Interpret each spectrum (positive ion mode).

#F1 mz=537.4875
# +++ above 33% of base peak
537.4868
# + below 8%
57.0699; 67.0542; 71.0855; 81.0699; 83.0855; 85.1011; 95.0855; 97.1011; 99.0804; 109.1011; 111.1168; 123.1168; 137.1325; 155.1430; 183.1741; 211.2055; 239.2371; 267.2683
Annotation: Ion formula C34H65O4+; adduct and structure open. It comes off at 587 s. CE 23.
Peak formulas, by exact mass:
- 57.0699: C4H9+
- 67.0542: C5H7+
- 71.0855: C5H11+
- 81.0699: C6H9+
- 83.0855: C6H11+
- 85.1011: C6H13+
- 95.0855: C7H11+
- 97.1011: C7H13+
- 99.0804: C6H11O+
- 109.1011: C8H13+
- 111.1168: C8H15+
- 123.1168: C9H15+
- 137.1325: C10H17+
- 155.1430: C10H19O+
- 183.1741: C12H23O+
- 211.2055: C14H27O+
- 239.2371: C16H31O+
- 267.2683: C18H35O+
- 537.4868: C34H65O4+ precursor

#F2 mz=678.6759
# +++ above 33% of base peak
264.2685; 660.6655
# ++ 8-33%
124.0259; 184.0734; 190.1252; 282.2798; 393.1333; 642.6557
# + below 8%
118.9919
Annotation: Lipid: Cer 18:1;O2/26:0 (C44H87NO3, [M+H]+). It comes off at 587 s. CE 23.
Peak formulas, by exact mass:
- 264.2685: C18H34N+
- 282.2798: C18H36NO+
- 642.6557: C44H84NO+ (loss of 2 H2O)
- 660.6655: C44H86NO2+ (loss of H2O)

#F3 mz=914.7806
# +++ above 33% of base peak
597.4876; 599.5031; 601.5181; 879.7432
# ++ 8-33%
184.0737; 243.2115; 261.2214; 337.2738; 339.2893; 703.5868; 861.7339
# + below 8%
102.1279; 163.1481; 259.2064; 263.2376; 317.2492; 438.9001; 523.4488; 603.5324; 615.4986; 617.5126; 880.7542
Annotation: Ion formula C57H104NO7+; adduct and structure open. It comes off at 588 s. CE 23.
Peak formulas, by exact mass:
- 163.1481: C12H19+
- 184.0737: C9H12O4+•
- 243.2115: C18H27+
- 259.2064: C18H27O+
- 261.2214: C18H29O+
- 263.2376: C18H31O+
- 337.2738: C21H37O3+
- 339.2893: C21H39O3+
- 597.4876: C39H65O4+
- 599.5031: C39H67O4+
- 601.5181: C39H69O4+
- 615.4986: C39H67O5+
- 617.5126: C39H69O5+
- 703.5868: C44H79O6+
- 861.7339: C57H97O5+ (loss of 2 H2O + NH3)
- 879.7432: C57H99O6+ (loss of H2O + NH3)

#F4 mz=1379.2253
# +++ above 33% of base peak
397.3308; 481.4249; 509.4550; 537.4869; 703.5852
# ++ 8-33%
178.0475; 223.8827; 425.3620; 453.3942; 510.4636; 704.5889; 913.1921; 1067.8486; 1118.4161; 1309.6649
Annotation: Best ion formula, uncertain: C84H164NO12+. It comes off at 588 s. CE 23.
Peak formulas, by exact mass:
- 397.3308: C24H45O4+
- 425.3620: C26H49O4+
- 453.3942: C28H53O4+
- 481.4249: C30H57O4+
- 509.4550: C32H61O4+

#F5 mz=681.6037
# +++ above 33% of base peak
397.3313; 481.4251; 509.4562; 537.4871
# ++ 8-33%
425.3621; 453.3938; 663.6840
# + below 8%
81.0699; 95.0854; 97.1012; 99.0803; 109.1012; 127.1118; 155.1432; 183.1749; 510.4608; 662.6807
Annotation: Ion C42H81O6+, likely [M+H]+ of C42H80O6; structure open. It comes off at 589 s. CE 23.
Peak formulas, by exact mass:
- 81.0699: C6H9+
- 95.0854: C7H11+
- 155.1432: C10H19O+
- 397.3313: C24H45O4+
- 425.3621: C26H49O4+
- 453.3938: C28H53O4+
- 481.4251: C30H57O4+
- 509.4562: C32H61O4+
- 537.4871: C34H65O4+

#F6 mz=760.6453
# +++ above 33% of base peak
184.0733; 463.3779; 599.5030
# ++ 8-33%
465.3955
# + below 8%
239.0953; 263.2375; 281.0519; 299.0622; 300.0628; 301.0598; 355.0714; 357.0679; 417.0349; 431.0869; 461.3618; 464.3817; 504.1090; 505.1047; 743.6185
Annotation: [M+NH4]+ of TG 44:4, C47H82O6 (rule-based lipid annotation). Only the total of carbons and double bonds is known. It comes off at 595 s. CE 23.
Peak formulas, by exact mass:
- 461.3618: C29H49O4+
- 463.3779: C29H51O4+
- 599.5030: C39H67O4+
- 743.6185: C47H83O6+ (loss of NH3)

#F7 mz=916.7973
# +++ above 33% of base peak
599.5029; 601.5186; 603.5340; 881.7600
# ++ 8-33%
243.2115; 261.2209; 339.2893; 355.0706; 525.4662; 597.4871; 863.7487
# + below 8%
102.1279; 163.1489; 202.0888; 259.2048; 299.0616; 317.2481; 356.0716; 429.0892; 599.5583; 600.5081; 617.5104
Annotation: Ion formula C57H106NO7+; adduct and structure open. It comes off at 607 s. CE 23.
Peak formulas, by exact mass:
- 163.1489: C12H19+
- 243.2115: C18H27+
- 259.2048: C18H27O+
- 261.2209: C18H29O+
- 317.2481: C21H33O2+
- 339.2893: C21H39O3+
- 525.4662: C36H61O2+
- 599.5029: C39H67O4+
- 601.5186: C39H69O4+
- 603.5340: C39H71O4+
- 863.7487: C57H99O5+ (loss of 2 H2O + NH3)
- 881.7600: C57H101O6+ (loss of H2O + NH3)

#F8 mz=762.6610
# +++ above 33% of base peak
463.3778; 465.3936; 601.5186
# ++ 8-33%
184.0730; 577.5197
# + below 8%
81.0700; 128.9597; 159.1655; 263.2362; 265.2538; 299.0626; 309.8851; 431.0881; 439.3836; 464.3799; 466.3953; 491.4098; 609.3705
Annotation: Lipid: TG 44:3 (C47H84O6, [M+NH4]+). It comes off at 608 s. CE 23.
Peak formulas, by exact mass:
- 463.3778: C29H51O4+
- 465.3936: C29H53O4+
- 577.5197: C37H69O4+
- 601.5186: C39H69O4+

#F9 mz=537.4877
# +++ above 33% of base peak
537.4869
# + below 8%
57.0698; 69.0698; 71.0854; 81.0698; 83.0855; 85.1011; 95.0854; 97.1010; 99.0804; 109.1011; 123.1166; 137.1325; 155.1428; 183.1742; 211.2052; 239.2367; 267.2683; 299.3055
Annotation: Ion formula C34H65O4+; adduct and structure open. Likely class: Glycerolipids. It comes off at 612 s. CE 23.
Peak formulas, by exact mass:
- 57.0698: C4H9+
- 69.0698: C5H9+
- 71.0854: C5H11+
- 81.0698: C6H9+
- 83.0855: C6H11+
- 85.1011: C6H13+
- 95.0854: C7H11+
- 97.1010: C7H13+
- 99.0804: C6H11O+
- 109.1011: C8H13+
- 123.1166: C9H15+
- 137.1325: C10H17+
- 155.1428: C10H19O+
- 183.1742: C12H23O+
- 211.2052: C14H27O+
- 239.2367: C16H31O+
- 267.2683: C18H35O+
- 537.4869: C34H65O4+ precursor

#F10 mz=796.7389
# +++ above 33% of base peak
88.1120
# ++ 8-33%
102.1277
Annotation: Ion formula C49H98NO6+; adduct and structure open. It comes off at 616 s. CE 23.

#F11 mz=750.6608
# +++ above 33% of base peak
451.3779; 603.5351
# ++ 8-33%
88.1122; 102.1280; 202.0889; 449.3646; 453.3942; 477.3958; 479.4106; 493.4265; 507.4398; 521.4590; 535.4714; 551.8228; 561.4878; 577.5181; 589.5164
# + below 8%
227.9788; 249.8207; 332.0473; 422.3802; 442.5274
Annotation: Ion formula C46H88NO6+; adduct and structure open. It comes off at 622 s. CE 23.
Peak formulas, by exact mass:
- 451.3779: C28H51O4+
- 453.3942: C28H53O4+
- 479.4106: C30H55O4+
- 507.4398: C32H59O4+
- 535.4714: C34H63O4+
- 561.4878: C36H65O4+
- 577.5181: C37H69O4+
- 603.5351: C39H71O4+

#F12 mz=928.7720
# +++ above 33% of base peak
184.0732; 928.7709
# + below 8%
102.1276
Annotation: Lipid: PC 46:1 (C54H106NO8P, [M+H]+). It comes off at 625 s. CE 23.
Peak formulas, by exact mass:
- 184.0732: C5H15NO4P+
- 928.7709: C54H107NO8P+ precursor

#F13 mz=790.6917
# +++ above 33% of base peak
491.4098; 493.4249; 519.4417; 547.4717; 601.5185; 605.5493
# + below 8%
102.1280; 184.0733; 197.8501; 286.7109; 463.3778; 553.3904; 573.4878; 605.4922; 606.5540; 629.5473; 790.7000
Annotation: Lipid: TG 46:3 (C49H88O6, [M+NH4]+). It comes off at 640 s. CE 23.
Peak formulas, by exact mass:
- 463.3778: C29H51O4+
- 491.4098: C31H55O4+
- 493.4249: C31H57O4+
- 519.4417: C33H59O4+
- 547.4717: C35H63O4+
- 573.4878: C37H65O4+
- 601.5185: C39H69O4+
- 605.5493: C39H73O4+
- 790.7000: C49H92NO6+ precursor

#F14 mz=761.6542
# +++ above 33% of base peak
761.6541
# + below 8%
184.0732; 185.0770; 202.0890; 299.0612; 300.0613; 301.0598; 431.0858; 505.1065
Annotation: [M+H]+ of SM 38:0;O2, C43H89N2O6P (rule-based lipid annotation). It comes off at 644 s. CE 23.
Peak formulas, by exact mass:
- 184.0732: C5H15NO4P+
- 761.6541: C43H90N2O6P+ precursor

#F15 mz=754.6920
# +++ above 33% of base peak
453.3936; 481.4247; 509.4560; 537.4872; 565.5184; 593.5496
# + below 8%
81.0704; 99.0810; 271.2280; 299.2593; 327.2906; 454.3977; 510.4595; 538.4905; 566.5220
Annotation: Ion C46H92NO6+, likely [M+NH4]+ of C46H88O6; structure open. Likely class: Glycerolipids. It comes off at 644 s. CE 23.
Peak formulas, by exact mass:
- 453.3936: C28H53O4+
- 481.4247: C30H57O4+
- 509.4560: C32H61O4+
- 537.4872: C34H65O4+
- 565.5184: C36H69O4+
- 593.5496: C38H73O4+

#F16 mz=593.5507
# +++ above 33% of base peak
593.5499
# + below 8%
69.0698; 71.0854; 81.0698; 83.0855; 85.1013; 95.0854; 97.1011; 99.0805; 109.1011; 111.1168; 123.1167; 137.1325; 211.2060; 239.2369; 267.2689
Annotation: Ion formula C38H73O4+; adduct and structure open. Co-elutes with F15, which gives this ion as a fragment: possibly formed in the source. It comes off at 647 s. CE 23.
Peak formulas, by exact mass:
- 69.0698: C5H9+
- 71.0854: C5H11+
- 81.0698: C6H9+
- 83.0855: C6H11+
- 85.1013: C6H13+
- 95.0854: C7H11+
- 97.1011: C7H13+
- 99.0805: C6H11O+
- 109.1011: C8H13+
- 111.1168: C8H15+
- 123.1167: C9H15+
- 137.1325: C10H17+
- 211.2060: C14H27O+
- 239.2369: C16H31O+
- 267.2689: C18H35O+
- 593.5499: C38H73O4+ precursor

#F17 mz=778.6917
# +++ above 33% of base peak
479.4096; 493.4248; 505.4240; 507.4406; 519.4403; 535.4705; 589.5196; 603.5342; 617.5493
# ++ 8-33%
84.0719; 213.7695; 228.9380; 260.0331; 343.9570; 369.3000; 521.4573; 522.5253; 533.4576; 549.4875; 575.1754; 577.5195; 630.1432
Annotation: Ion formula C48H92NO6+; adduct and structure open. It comes off at 648 s. CE 23.
Peak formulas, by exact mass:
- 369.3000: C22H41O4+
- 479.4096: C30H55O4+
- 493.4248: C31H57O4+
- 505.4240: C32H57O4+
- 507.4406: C32H59O4+
- 519.4403: C33H59O4+
- 521.4573: C33H61O4+
- 522.5253: C34H68NO2+
- 533.4576: C34H61O4+
- 535.4705: C34H63O4+
- 549.4875: C35H65O4+
- 577.5195: C37H69O4+
- 589.5196: C38H69O4+
- 603.5342: C39H71O4+
- 617.5493: C40H73O4+

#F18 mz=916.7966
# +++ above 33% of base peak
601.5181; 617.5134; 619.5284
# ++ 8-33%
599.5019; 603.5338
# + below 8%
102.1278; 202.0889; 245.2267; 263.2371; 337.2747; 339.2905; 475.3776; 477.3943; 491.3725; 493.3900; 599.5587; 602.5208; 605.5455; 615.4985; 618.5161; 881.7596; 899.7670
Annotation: Ion formula C57H106NO7+; adduct and structure open. It comes off at 649 s. CE 23.
Peak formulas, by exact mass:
- 263.2371: C18H31O+
- 477.3943: C30H53O4+
- 491.3725: C30H51O5+
- 599.5019: C39H67O4+
- 601.5181: C39H69O4+
- 603.5338: C39H71O4+
- 615.4985: C39H67O5+
- 617.5134: C39H69O5+
- 619.5284: C39H71O5+
- 881.7596: C57H101O6+ (loss of H2O + NH3)

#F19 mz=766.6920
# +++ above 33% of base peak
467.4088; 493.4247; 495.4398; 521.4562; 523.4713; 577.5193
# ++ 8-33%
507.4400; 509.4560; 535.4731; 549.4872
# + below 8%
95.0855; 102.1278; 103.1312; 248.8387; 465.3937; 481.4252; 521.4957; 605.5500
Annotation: triacylglycerol; TG 44:1; C47H88O6; [M+NH4]+. It comes off at 651 s. CE 23.
Peak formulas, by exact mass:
- 102.1278: C6H16N+
- 465.3937: C29H53O4+
- 467.4088: C29H55O4+
- 481.4252: C30H57O4+
- 493.4247: C31H57O4+
- 495.4398: C31H59O4+
- 507.4400: C32H59O4+
- 509.4560: C32H61O4+
- 521.4562: C33H61O4+
- 523.4713: C33H63O4+
- 535.4731: C34H63O4+
- 549.4872: C35H65O4+
- 577.5193: C37H69O4+
- 605.5500: C39H73O4+

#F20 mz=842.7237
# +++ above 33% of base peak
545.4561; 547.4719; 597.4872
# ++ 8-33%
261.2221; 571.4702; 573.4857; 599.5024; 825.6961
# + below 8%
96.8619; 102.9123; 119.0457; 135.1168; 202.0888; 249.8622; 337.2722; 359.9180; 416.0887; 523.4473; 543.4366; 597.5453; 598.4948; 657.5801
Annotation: triacylglycerol; TG 50:5; C53H92O6; [M+NH4]+. It comes off at 658 s. CE 23.
Peak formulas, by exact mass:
- 261.2221: C18H29O+
- 545.4561: C35H61O4+
- 547.4719: C35H63O4+
- 571.4702: C37H63O4+
- 597.4872: C39H65O4+
- 597.5453: C37H73O5+
- 599.5024: C39H67O4+
- 657.5801: C43H77O4+
- 825.6961: C53H93O6+ (loss of NH3)

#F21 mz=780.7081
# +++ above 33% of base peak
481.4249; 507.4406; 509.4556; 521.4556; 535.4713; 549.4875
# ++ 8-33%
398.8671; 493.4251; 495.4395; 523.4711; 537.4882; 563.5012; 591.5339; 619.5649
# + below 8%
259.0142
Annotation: Ion C48H94NO6+, likely [M+NH4]+ of C48H90O6; structure open. Likely class: Glycerolipids. It comes off at 664 s. CE 23.
Peak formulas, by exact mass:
- 481.4249: C30H57O4+
- 493.4251: C31H57O4+
- 495.4395: C31H59O4+
- 507.4406: C32H59O4+
- 509.4556: C32H61O4+
- 521.4556: C33H61O4+
- 523.4711: C33H63O4+
- 535.4713: C34H63O4+
- 537.4882: C34H65O4+
- 549.4875: C35H65O4+
- 591.5339: C38H71O4+
- 619.5649: C40H75O4+

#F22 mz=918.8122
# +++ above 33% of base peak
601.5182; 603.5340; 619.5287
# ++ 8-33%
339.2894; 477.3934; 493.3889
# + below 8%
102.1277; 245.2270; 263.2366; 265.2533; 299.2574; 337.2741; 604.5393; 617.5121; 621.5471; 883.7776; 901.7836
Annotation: Ion formula C57H108NO7+; adduct and structure open. Likely class: Glycerolipids. It comes off at 668 s. CE 23.
Peak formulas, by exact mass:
- 263.2366: C18H31O+
- 265.2533: C18H33O+
- 339.2894: C21H39O3+
- 477.3934: C30H53O4+
- 493.3889: C30H53O5+
- 601.5182: C39H69O4+
- 603.5340: C39H71O4+
- 617.5121: C39H69O5+
- 619.5287: C39H71O5+

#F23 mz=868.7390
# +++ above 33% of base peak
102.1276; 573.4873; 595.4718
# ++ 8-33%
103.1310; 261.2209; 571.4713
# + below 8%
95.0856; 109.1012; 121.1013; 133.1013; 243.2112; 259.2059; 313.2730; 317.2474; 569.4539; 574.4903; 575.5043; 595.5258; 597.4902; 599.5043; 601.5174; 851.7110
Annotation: Ion formula C55H98NO6+; adduct and structure open. It comes off at 673 s. CE 23.
Peak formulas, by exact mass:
- 261.2209: C18H29O+
- 571.4713: C37H63O4+
- 573.4873: C37H65O4+
- 575.5043: C37H67O4+
- 595.4718: C39H63O4+
- 601.5174: C39H69O4+

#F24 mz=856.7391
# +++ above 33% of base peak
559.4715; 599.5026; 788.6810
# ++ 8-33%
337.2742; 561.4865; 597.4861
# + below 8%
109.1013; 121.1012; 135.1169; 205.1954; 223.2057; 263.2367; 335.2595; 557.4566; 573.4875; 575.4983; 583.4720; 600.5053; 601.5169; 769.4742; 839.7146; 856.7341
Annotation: [M+NH4]+ of TG 51:5, C54H94O6 (rule-based lipid annotation). It comes off at 675 s. CE 23.
Peak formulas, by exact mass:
- 205.1954: C15H25+
- 263.2367: C18H31O+
- 337.2742: C21H37O3+
- 557.4566: C36H61O4+
- 559.4715: C36H63O4+
- 561.4865: C36H65O4+
- 573.4875: C37H65O4+
- 583.4720: C38H63O4+
- 597.4861: C39H65O4+
- 599.5026: C39H67O4+
- 856.7341: C54H98NO6+ precursor

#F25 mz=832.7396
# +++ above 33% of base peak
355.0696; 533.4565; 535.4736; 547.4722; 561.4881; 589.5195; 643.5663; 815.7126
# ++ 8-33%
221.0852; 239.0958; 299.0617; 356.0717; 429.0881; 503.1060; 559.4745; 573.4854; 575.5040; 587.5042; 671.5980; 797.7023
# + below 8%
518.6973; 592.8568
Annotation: Lipid: TG 49:3 (C52H94O6, [M+NH4]+). Only the total of carbons and double bonds is known. It comes off at 681 s. CE 23.
Peak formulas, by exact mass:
- 533.4565: C34H61O4+
- 547.4722: C35H63O4+
- 561.4881: C36H65O4+
- 575.5040: C37H67O4+
- 587.5042: C38H67O4+
- 589.5195: C38H69O4+
- 643.5663: C42H75O4+
- 671.5980: C44H79O4+
- 797.7023: C52H93O5+ (loss of H2O + NH3)
- 815.7126: C52H95O6+ (loss of NH3)

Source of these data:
Sample origin: Homo sapiens
Acquired on: Thermo Orbitrap Exploris 240
Preparation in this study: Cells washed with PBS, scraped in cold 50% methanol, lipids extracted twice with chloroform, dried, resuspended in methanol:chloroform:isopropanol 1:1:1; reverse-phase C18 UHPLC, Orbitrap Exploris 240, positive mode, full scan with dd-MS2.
Time: 72 hours post infection
Strain: HFF-hTERT fibroblasts
Treatment: HCMV infection (TB40/E-GFP)
Material: cultured fibroblast cells
Project: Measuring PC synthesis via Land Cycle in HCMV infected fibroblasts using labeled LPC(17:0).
